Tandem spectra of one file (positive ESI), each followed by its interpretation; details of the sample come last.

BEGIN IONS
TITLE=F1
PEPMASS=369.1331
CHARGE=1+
218.129 14
236.139 32
247.075 14 C17H11O2+
269.081 21 C16H13O4+
275.070 10 C18H11O3+
279.102 10 C18H15O3+
285.076 12 C16H13O5+
290.094 14 C19H14O3+•
291.101 19 C19H15O3+
300.098 20 C17H16O5+•
305.080 10 C19H13O4+
307.096 15 C19H15O4+
309.112 12 C19H17O4+
313.107 13 C18H17O5+
315.086 100 C17H15O6+
316.090 9
318.089 12 C20H14O4+•
319.096 10 C20H15O4+
321.112 9 C20H17O4+
323.091 15 C19H15O5+
323.128 9 C20H19O4+
324.099 17 C19H16O5+•
336.099 11 C20H16O5+•
337.107 11 C20H17O5+
338.115 25 C20H18O5+•
339.122 17 C20H19O5+
351.123 31 C21H19O5+
369.134 42 C21H21O6+ (precursor)
END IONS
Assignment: The ion is C21H21O6+. (p = 0.99). RT 192 s.

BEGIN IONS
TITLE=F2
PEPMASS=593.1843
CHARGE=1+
82.036 1
83.049 1 C5H7O+
136.111 1
146.920 1
205.047 25 C9H10NaO4+
219.063 2 C10H12NaO4+
220.034 2
226.253 1
233.042 6 C10H10NaO5+
235.057 2 C10H12NaO5+
250.081 22 C11H15NaO5+•
251.089 17 C11H16NaO5+
319.868 1
348.008 1
365.084 14 C15H18NaO9+
367.438 1
401.068 2 C14H18NaO12+
505.532 1
593.183 100 C26H34NaO14+ (precursor)
END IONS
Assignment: Likely formula C26H34O14 ([M+Na]+, ion C26H34NaO14+). (p = 0.97). RT 160 s.
Chance of each structure for C26H34O14 [M+Na]+: COc1cc(C(=O)OCC2OC(Oc3c(OC)cc(CC(O)CO)cc3OC)C(O)C(O)C2O)cc(OC)c1O (in silico): 0.11; not listed: 0.89

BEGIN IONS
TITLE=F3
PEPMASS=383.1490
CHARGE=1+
229.086 12 C14H13O3+
231.081 7 C17H11O+
245.096 6 C18H13O+
247.075 5 C17H11O2+
248.083 11 C17H12O2+•
261.091 6 C18H13O2+
262.099 7 C18H14O2+•
263.106 20 C18H15O2+
275.070 6
276.078 10 C18H12O3+•
290.093 10 C19H14O3+•
291.101 30 C19H15O3+
293.081 8 C18H13O4+
305.080 7 C19H13O4+
307.096 8 C19H15O4+
308.104 12 C19H16O4+•
319.096 15 C20H15O4+
320.103 6 C20H16O4+•
321.076 6 C19H13O5+
323.127 23 C20H19O4+
330.110 9 C18H18O6+•
336.099 12 C20H16O5+•
337.107 31 C20H17O5+
351.123 43 C21H19O5+
352.130 31 C21H20O5+•
353.101 16 C20H17O6+
368.126 24 C21H20O6+•
383.150 100 C22H23O6+ (precursor)
END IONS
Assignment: The ion is C22H23O6+. (p = 1.00). RT 191 s.

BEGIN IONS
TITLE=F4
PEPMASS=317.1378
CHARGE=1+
73.029 8 C3H5O2+
89.060 14
91.054 8 C7H7+
119.049 10 C8H7O+
121.065 9 C8H9O+
123.044 12 C7H7O2+
129.070 11 C10H9+
137.060 100 C8H9O2+
147.044 27 C9H7O2+
147.081 8 C10H11O+
149.060 34 C9H9O2+
151.076 72 C9H11O2+
157.065 13 C11H9O+
175.075 52 C11H11O2+
195.081 6 C14H11O+
211.075 7 C14H11O2+
213.092 8 C14H13O2+
221.060 12 C15H9O2+
221.096 8 C16H13O+
225.092 6 C15H13O2+
239.070 10 C15H11O3+
241.086 9 C15H13O3+
253.086 13 C16H13O3+
253.122 10 C17H17O2+
271.096 34 C16H15O4+
273.112 12 C16H17O4+
299.128 13 C18H19O4+
317.136 8 C18H21O5+ (precursor)
END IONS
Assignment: The ion is C18H21O5+. (p = 1.00). RT 184 s.

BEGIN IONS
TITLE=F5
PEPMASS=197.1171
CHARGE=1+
55.935 5
56.965 5
71.050 5 C4H7O+
73.029 7 C3H5O2+
79.054 7 C6H7+
81.070 6 C6H9+
91.054 4
93.070 4
95.049 5 C6H7O+
95.086 23 C7H11+
105.070 25 C8H9+
107.086 4 C8H11+
109.065 11 C7H9O+
109.101 6 C8H13+
123.080 100 C8H11O+
125.060 9 C7H9O2+
128.951 7
133.065 6 C9H9O+
133.101 5 C10H13+
137.060 12 C8H9O2+
137.096 6 C9H13O+
146.961 5
151.039 24
151.076 58 C9H11O2+
151.112 8 C10H15O+
179.070 16
179.106 8 C11H15O2+
197.117 17 C11H17O3+ (precursor)
END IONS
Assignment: The ion is C11H17O3+. (p = 1.00). RT 189 s.

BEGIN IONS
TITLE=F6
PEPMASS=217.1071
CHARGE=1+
55.055 12 C4H7+
56.965 2
57.034 2
67.055 3
79.054 3
81.070 2
83.049 18 C5H7O+
83.086 7 C6H11+
85.065 4 C5H9O+
87.044 5 C4H7O2+
89.023 4 C3H5O3+
89.060 4 C4H9O2+
97.101 7 C7H13+
101.060 9 C5H9O2+
107.086 3
111.044 37 C6H7O2+
111.080 2
113.060 3
125.096 4 C8H13O+
127.075 6 C7H11O2+
129.055 13 C6H9O3+
137.060 2
155.070 100 C8H11O3+
156.073 3
173.081 29 C8H13O4+
199.064 9
199.096 5 C10H15O4+
217.107 45 C10H17O5+ (precursor)
END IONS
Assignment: The ion is C10H17O5+. (p = 0.99). RT 166 s.

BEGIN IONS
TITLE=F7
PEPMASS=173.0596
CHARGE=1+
91.054 5 C7H7+
97.029 1
102.047 1
103.054 4
105.070 2
115.054 65 C9H7+
116.057 3
117.070 78 C9H9+
118.073 3
119.086 2
127.054 3
129.070 2
130.041 3
131.049 1
131.086 17
143.049 3
143.086 1
144.093 1
145.065 100 C10H9O+
145.101 9
146.068 5
149.941 1
155.060 19
158.109 5
161.060 8
173.060 75 C11H9O2+ (precursor)
END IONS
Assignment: The ion is C11H9O2+. (p = 1.00). RT 192 s.

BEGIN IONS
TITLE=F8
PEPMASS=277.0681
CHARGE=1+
71.049 3
90.948 3
93.070 3
95.049 2
95.086 5 C7H11+
99.044 5 C5H7O2+
119.086 2
123.080 3 C8H11O+
125.060 4 C7H9O2+
129.052 75 C4H10NaO3+
133.102 3
135.080 3
137.060 3 C8H9O2+
149.096 4 C10H13O+
151.039 3 C8H7O3+
157.102 3
161.097 3
173.096 3
185.026 2
191.107 9
217.088 3
234.990 3
249.092 3
249.128 3
255.020 4
259.135 3
259.169 2
277.069 100 C12H14NaO6+ (precursor)
END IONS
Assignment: Likely formula C12H14O6 ([M+Na]+, ion C12H14NaO6+). Class: Benzene and substituted derivatives. (p = 0.95). RT 165 s.

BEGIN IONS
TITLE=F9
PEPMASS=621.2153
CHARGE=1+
56.898 1
62.032 1
81.034 1
85.029 1
101.059 1
167.070 1
176.045 10 C8H9NaO3+•
181.049 4 C9H9O4+
203.032 4 C9H8NaO4+
204.076 7 C10H13NaO3+•
220.035 49 C9H9NaO5+•
221.040 3
279.120 1
301.069 1
337.089 3 C14H18NaO8+
347.076 1
351.071 1
365.084 10 C15H18NaO9+
381.081 1
383.095 3 C15H20NaO10+
423.127 1
439.122 2
621.216 100 C28H38NaO14+ (precursor)
END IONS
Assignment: Likely formula C28H38O14 ([M+Na]+, ion C28H38NaO14+). (p = 0.98). RT 190 s.

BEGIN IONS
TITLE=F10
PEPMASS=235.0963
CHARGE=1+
81.034 49 C5H5O+
81.070 4 C6H9+
91.054 4 C7H7+
95.086 5 C7H11+
105.070 5 C8H9+
115.054 6 C9H7+
117.070 26 C9H9+
119.086 5 C9H11+
129.070 6 C10H9+
145.065 83 C10H9O+
147.081 10 C10H11O+
149.096 9 C10H13O+
155.061 5
156.057 4
157.065 7 C11H9O+
157.101 6 C12H13+
161.060 9 C10H9O2+
167.070 19 C9H11O3+
173.060 100 C11H9O2+
174.064 5
175.075 12 C11H11O2+
175.112 8
190.062 26 C11H10O3+•
203.070 25 C12H11O3+
205.086 22 C12H13O3+
217.086 47 C13H13O3+
217.123 7
235.096 30 C13H15O4+ (precursor)
END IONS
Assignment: The ion is C13H15O4+. (p = 1.00). RT 192 s.

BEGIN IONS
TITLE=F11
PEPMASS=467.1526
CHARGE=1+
73.005 1
74.951 1
82.039 1
83.010 1 C2H4NaO2+
84.018 2
95.010 5 C3H4NaO2+
96.018 3
100.121 1
112.013 2
113.021 9 C3H6NaO3+
126.029 1
181.049 4 C9H9O4+
185.043 11 C6H10NaO5+
199.976 1
201.037 3 C6H10NaO6+
215.037 1
230.055 5 C11H11NaO4+•
231.055 1
254.808 1
259.079 7 C9H16NaO7+
273.073 1 C13H14NaO5+
281.763 1
436.135 1
467.153 100 C20H28NaO11+ (precursor)
END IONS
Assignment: Likely formula C20H28O11 ([M+Na]+, ion C20H28NaO11+). (p = 0.95). RT 164 s.
Chance of each structure for C20H28O11 [M+Na]+: COC(=O)C=Cc1ccc(OC(CO)COC2OC(CO)C(O)C(O)C2O)c(OC)c1 (in silico): 0.11; not listed: 0.89

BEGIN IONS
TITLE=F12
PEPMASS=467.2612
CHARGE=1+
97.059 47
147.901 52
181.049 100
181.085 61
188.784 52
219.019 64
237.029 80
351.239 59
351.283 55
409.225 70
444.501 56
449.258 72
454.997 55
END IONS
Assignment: Not annotated. RT 190 s.

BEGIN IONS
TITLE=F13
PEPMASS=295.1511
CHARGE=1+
69.034 5 C4H5O+
71.049 5 C4H7O+
81.034 7 C5H5O+
95.049 3 C6H7O+
95.085 2 C7H11+
97.065 8 C6H9O+
107.049 2 C7H7O+
121.101 2 C9H13+
125.060 13 C7H9O2+
127.112 8 C8H15O+
141.091 7 C8H13O2+
151.039 15 C8H7O3+
155.107 2 C9H15O2+
163.112 2 C11H15O+
181.123 2 C11H17O2+
191.107 5 C12H15O2+
209.117 29 C12H17O3+
211.076 12
231.031 7
235.076 4
237.091 10
253.086 5
259.131 5
277.118 12
277.144 6
277.178 2
278.137 2
295.152 100 C14H24NaO5+ (precursor)
END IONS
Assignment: The ion is C14H24NaO5+. This ion alone may not settle the call. (p = 0.94). RT 165 s.

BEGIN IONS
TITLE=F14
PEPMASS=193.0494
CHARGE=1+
65.039 1
81.034 2
81.070 3
91.054 2
93.070 3
95.049 2
95.086 3
105.070 7 C8H9+
107.086 4
109.065 2
119.086 4
121.065 2
121.101 2
123.080 2
123.117 2
133.065 3
133.101 6
135.044 2
135.080 3
139.039 2
147.117 8
149.023 100 C8H5O3+
150.027 4
151.112 1
161.060 2
165.128 13
175.112 5
193.050 90 C10H9O4+ (precursor)
END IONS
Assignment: The ion is C10H9O4+. (p = 0.98). RT 175 s.
Chance of each structure: 4-[(2-hydroxyethoxy)carbonyl]benzoic acid, O=C(O)c1ccc(C(=O)OCCO)cc1 as [M+H-H2O]+: 0.14; 3,4-dihydro-2,5-benzodioxocine-1,6-dione, O=C1OCCOC(=O)c2ccccc21 as [M+H]+: 0.09; 3,6-dioxabicyclo[6.3.1]dodeca-1(12),8,10-triene-2,7-dione, O=C1OCCOC(=O)c2cccc1c2 as [M+H]+: 0.07; 3,6-dioxabicyclo[6.2.2]dodeca-1(10),8,11-triene-2,7-dione, O=C1OCCOC(=O)c2ccc1cc2 as [M+H]+: 0.05; not listed: 0.65

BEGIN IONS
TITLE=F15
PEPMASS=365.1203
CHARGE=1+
95.049 1 C6H7O+
95.086 1 C7H11+
99.044 1 C5H7O2+
105.034 1 C7H5O+
107.049 1 C7H7O+
121.065 1 C8H9O+
123.044 1 C7H7O2+
129.052 3 C4H10NaO3+
137.060 1 C8H9O2+
151.075 1 C9H11O2+
160.045 1
167.070 1 C9H11O3+
173.096 1 C12H13O+
181.049 2 C9H9O4+
195.100 1 C9H16NaO3+
277.068 3 C12H14NaO6+
307.150 2
347.147 1
347.184 1
365.121 100 C16H22NaO8+ (precursor)
END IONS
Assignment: Likely formula C16H22O8 ([M+Na]+, ion C16H22NaO8+). (p = 0.95). RT 185 s.
Chance of each structure for C16H22O8 [M+Na]+: bis[2-(2-hydroxyethoxy)ethyl] benzene-1,2-dicarboxylate, O=C(OCCOCCO)c1ccccc1C(=O)OCCOCCO: 0.25; bis[2-(2-hydroxyethoxy)ethyl] benzene-1,4-dicarboxylate, O=C(OCCOCCO)c1ccc(C(=O)OCCOCCO)cc1: 0.11; bis(2,2-dimethoxyethyl) benzene-1,4-dicarboxylate, COC(COC(=O)c1ccc(C(=O)OCC(OC)OC)cc1)OC: 0.08; bis(2,2-dimethoxyethyl) benzene-1,2-dicarboxylate, COC(COC(=O)c1ccccc1C(=O)OCC(OC)OC)OC: 0.07; not listed: 0.49

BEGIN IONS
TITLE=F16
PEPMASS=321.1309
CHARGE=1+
69.034 1 C4H5O+
93.070 1 C7H9+
95.049 2 C6H7O+
97.065 1 C6H9O+
99.044 1 C5H7O2+
107.086 1 C8H11+
121.065 1 C8H9O+
121.101 1 C9H13+
123.042 6 C5H8NaO2+
123.081 2 C8H11O+
125.096 1 C8H13O+
135.080 2 C9H11O+
137.060 1 C8H9O2+
139.037 3 C5H8NaO3+
151.039 1 C8H7O3+
151.075 1 C9H11O2+
163.075 1 C10H11O2+
165.090 1 C10H13O2+
175.075 1 C11H11O2+
179.069 1
181.049 1 C9H9O4+
205.084 8 C10H14NaO3+
285.147 1
302.211 3
303.121 3 C15H20NaO5+
303.158 2
304.191 5
321.131 100 C15H22NaO6+ (precursor)
END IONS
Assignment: Likely formula C15H22O6 ([M+Na]+, ion C15H22NaO6+). (p = 0.90). RT 188 s.

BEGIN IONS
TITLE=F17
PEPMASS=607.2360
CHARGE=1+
76.089 1
87.044 5 C4H7O2+
89.060 2
103.926 1
111.042 1
123.000 1
133.086 1
145.066 1
146.138 1
181.049 2
185.042 2
188.011 1
189.052 74 C9H10NaO3+
190.059 12
206.937 1
241.159 1
429.152 2
444.176 8 C22H29NaO8+•
445.183 59 C22H30NaO8+
446.189 8
607.237 100 C28H40NaO13+ (precursor)
END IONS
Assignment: Likely formula C28H40O13 ([M+Na]+, ion C28H40NaO13+). Class: Lignan glycosides. (p = 0.96). RT 170 s.
Chance of each structure for C28H40O13 [M+Na]+: COc1cc(CC(CO)C(CO)Cc2cc(OC)c(OC3OC(CO)C(O)C(O)C3O)c(OC)c2)cc(OC)c1O: 0.45; COCC(Cc1cc(OC)c(O)c(OC)c1)C(COC1OC(CO)C(O)C(O)C1O)Cc1cc(O)c(O)c(OC)c1: 0.04; COc1cc(CC(CO)C(COC2OC(CO)C(O)C(O)C2O)Cc2cc(OC)c(O)c(OC)c2)cc(OC)c1O: 0.03; not listed: 0.48

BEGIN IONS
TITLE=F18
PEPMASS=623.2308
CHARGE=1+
73.894 2
87.044 25 C4H7O2+
89.060 15 C4H9O2+
91.126 3
101.972 3
113.059 4 C6H9O2+
133.086 4
181.049 4
197.986 3
205.047 58 C9H10NaO4+
219.064 6 C10H12NaO4+
232.074 3
233.078 4 C11H14NaO4+
234.086 100 C11H15NaO4+•
235.092 5
247.095 4 C12H16NaO4+
249.074 19 C11H14NaO5+
249.112 3
331.209 3
381.116 43 C16H22NaO9+
395.132 30 C17H24NaO9+
438.736 3
461.177 44 C22H30NaO9+
462.186 4
592.467 3
623.232 94 C28H40NaO14+ (precursor)
END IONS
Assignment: Likely formula C28H40O14 ([M+Na]+, ion C28H40NaO14+). Class: Lignan glycosides. (p = 0.94). RT 176 s.
Chance of each structure for C28H40O14 [M+Na]+: COc1cc(CCCO)cc(OC)c1OC(CO)C(O)c1cc(OC)c(OC2OC(CO)C(O)C(O)C2O)c(OC)c1 (in silico): 0.16; not listed: 0.84

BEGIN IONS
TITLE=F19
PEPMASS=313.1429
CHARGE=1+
69.034 2
81.034 3
91.054 8 C7H7+
95.049 4
97.028 3
119.049 11 C8H7O+
129.070 8 C10H9+
137.060 39 C8H9O2+
151.039 23
151.075 100 C9H11O2+
152.079 5
157.065 11 C11H9O+
163.075 3
174.068 6
175.075 5 C11H11O2+
181.049 15
189.091 59 C12H13O2+
190.095 3
193.102 2
221.096 6
225.092 2 C15H13O2+
245.047 3
249.091 7
253.122 9
281.117 5
284.103 2
295.082 2
313.139 18
END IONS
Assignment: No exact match. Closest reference: 1-(4-hydroxy-3-methoxyphenyl)-6-methoxy-2,3-dimethyl-3,4-dihydro-1H-naphthalene-2,7-diol, COc1cc(C2c3cc(O)c(OC)cc3CC(C)C2(C)O)ccc1O ([M+H-H2O]+ 327.1591), shifted by -14.0157 (-CH2). Ion formula C19H21O4+. The link is tentative. RT 178 s.

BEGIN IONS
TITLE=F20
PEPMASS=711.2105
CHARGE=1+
65.064 3
66.931 3
126.938 2
181.051 3
203.032 13 C9H8NaO4+
207.064 4
220.035 18 C9H9NaO5+•
295.351 4
370.087 4
383.094 5 C15H20NaO10+
472.955 3
534.127 3
549.158 100 C24H30NaO13+
550.158 9
568.098 3
711.211 55 C30H40NaO18+ (precursor)
END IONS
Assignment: Likely formula C30H40O18 ([M+Na]+, ion C30H40NaO18+). Class: Tannins. (p = 0.98). RT 173 s.
Chance of each structure for C30H40O18 [M+Na]+: COc1cc(C(=O)OCC2OC(Oc3c(OC)cc(CO)cc3OC)C(O)C(O)C2O)cc(OC)c1OC1OC(CO)C(O)C(O)C1O (in silico): 0.15; COc1cc(OC2OC(COC(=O)c3cc(OC)c(OC4OC(CO)C(O)C(O)C4O)c(OC)c3)C(O)C(O)C2O)cc(OC)c1OC (in silico): 0.06; not listed: 0.79

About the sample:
Acquired on: Q Exactive
Run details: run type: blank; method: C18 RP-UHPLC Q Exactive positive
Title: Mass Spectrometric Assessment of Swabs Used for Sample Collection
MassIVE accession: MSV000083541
